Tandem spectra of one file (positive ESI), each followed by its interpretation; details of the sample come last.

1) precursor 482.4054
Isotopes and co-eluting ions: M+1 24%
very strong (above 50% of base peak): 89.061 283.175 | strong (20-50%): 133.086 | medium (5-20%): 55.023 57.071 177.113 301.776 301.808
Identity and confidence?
C25H56NO7+; most likely C25H52O7 as [M+NH4]+. No structure assigned. Class: Organooxygen compounds. Estimated probability 0.91. Retention 8.0 min. CE 40.
Possible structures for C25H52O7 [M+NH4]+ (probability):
CCCCCCCCCCCCCOCCOCCOCCOCCOCCOCCO (0.28)
CCCCCCCCCCCC(C)OCCOCCOCCOCCOCCOCCO (in silico) (0.06)
something else (0.66)
Assigned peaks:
57.071 C4H9+

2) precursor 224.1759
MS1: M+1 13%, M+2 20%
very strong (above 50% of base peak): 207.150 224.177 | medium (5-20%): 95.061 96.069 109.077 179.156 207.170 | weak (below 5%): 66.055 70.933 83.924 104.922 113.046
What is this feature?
The ion is C12H22N3O+. Estimated probability 0.96. Retention 8.0 min. CE 40.
Assigned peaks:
95.061 C5H7N2+
109.077 C6H9N2+
179.156 C11H19N2+
207.150 C12H19N2O+
224.177 C12H22N3O+ precursor

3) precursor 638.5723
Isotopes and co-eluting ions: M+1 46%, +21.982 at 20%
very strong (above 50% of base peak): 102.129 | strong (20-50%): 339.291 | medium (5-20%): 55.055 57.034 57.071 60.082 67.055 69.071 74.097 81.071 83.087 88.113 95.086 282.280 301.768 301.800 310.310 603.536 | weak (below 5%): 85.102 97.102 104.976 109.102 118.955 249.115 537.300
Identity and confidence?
The ion is C39H76NO5+. Class: Glycerolipids. Estimated probability 1.00. Retention 8.0 min. CE 40.
Assigned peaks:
55.055 C4H7+
57.034 C3H5O+
57.071 C4H9+
67.055 C5H7+
69.071 C5H9+
81.071 C6H9+
83.087 C6H11+
85.102 C6H13+
95.086 C7H11+
97.102 C7H13+
109.102 C8H13+
282.280 C18H36NO+
339.291 C21H39O3+

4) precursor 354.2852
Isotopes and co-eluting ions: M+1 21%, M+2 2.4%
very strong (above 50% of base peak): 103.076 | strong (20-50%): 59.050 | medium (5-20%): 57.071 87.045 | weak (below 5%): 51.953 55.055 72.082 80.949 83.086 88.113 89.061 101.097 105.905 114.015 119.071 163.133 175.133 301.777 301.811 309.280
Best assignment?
C17H40NO6+; most likely C17H36O6 as [M+NH4]+. No structure assigned. Class: Organooxygen compounds. Estimated probability 0.95. Retention 8.0 min. CE 40.
Possible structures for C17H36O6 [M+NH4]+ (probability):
CCCCOCCOCCOCOCCOCCOCCCC (0.38)
something else (0.62)
Assigned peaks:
57.071 C4H9+
59.050 C3H7O+
87.045 C4H7O2+
103.076 C5H11O2+
119.071 C5H11O3+

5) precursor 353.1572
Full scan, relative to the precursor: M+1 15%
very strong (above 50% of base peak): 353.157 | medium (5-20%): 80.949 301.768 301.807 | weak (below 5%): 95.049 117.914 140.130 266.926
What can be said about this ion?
No confident match or formula. Retention 8.0 min. CE 40.

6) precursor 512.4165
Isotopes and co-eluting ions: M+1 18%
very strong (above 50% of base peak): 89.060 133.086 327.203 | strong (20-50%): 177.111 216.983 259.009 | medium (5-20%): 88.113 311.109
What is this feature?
C26H58NO8+; most likely C26H54O8 as [M+NH4]+. No structure assigned. Class: Organooxygen compounds. Estimated probability 0.93. Retention 8.0 min. CE 40.
Possible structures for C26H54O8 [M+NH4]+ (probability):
Dodecylheptaglycol, CCCCCCCCCCCCOCCOCCOCCOCCOCCOCCOCCO (0.30)
CCCCCCCCCCC(C)OCCOCCOCCOCCOCCOCCOCCO (in silico) (0.05)
something else (0.65)
Assigned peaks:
89.060 C4H9O2+
133.086 C6H13O3+
327.203 C14H31O8+

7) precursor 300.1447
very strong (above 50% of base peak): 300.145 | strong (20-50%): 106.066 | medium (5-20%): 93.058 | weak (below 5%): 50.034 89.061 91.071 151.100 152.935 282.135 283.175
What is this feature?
Formula only (level 4): C14H21NO6, [M+H]+. Retention 8.0 min. CE 40.
Assigned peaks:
89.061 C4H9O2+
93.058 C6H7N+•
106.066 C7H8N+
282.135 C14H20NO5+
300.145 C14H22NO6+ precursor

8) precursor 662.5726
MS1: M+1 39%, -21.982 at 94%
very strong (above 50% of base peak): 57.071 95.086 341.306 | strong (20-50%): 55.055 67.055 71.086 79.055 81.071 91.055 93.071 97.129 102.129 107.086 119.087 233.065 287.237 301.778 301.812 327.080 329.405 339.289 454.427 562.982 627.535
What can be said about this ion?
The ion is C41H76NO5+. Estimated probability 0.97. Retention 8.0 min. CE 40.
Assigned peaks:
55.055 C4H7+
57.071 C4H9+
67.055 C5H7+
71.086 C5H11+
79.055 C6H7+
81.071 C6H9+
91.055 C7H7+
93.071 C7H9+
95.086 C7H11+
107.086 C8H11+
119.087 C9H11+
341.306 C21H41O3+

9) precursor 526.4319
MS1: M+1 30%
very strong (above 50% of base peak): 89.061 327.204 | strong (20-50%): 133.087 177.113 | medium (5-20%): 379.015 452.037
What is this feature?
C27H60NO8+; most likely C27H56O8 as [M+NH4]+. No structure assigned. Class: Organooxygen compounds. Estimated probability 0.97. Retention 8.0 min. CE 40.
Possible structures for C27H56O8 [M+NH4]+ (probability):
CCCCCCCCCCCCCOCCOCCOCCOCCOCCOCCOCCO (0.19)
CCCCCCCCCCCC(C)OCCOCCOCCOCCOCCOCCOCCO (in silico) (0.10)
something else (0.71)
Assigned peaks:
327.204 C14H31O8+

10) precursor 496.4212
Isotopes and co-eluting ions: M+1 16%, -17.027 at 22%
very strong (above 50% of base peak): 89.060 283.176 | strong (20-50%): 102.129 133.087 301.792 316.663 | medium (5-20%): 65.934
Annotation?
The ion is C26H58NO7+. Class: Organooxygen compounds. Estimated probability 0.97. Retention 8.0 min. CE 40.

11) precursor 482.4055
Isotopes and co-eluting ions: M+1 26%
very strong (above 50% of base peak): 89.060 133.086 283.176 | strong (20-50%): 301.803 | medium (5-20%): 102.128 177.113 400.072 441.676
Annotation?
C25H56NO7+; most likely C25H52O7 as [M+NH4]+. No structure assigned. Class: Organooxygen compounds. Estimated probability 0.90. Retention 8.1 min. CE 40.
Possible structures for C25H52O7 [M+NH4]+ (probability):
CCCCCCCCCCCCCOCCOCCOCCOCCOCCOCCO (0.28)
CCCCCCCCCCCC(C)OCCOCCOCCOCCOCCOCCO (in silico) (0.06)
something else (0.66)
Assigned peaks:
283.176 C12H27O7+

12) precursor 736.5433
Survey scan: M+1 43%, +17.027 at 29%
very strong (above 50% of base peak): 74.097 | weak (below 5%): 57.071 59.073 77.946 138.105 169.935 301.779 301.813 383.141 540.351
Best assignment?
Unknown. Retention 8.1 min. CE 40.

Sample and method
Mass spectrometer: Thermo Q Exactive HF hybrid Orbitrap
This injection: run type: blank
Title: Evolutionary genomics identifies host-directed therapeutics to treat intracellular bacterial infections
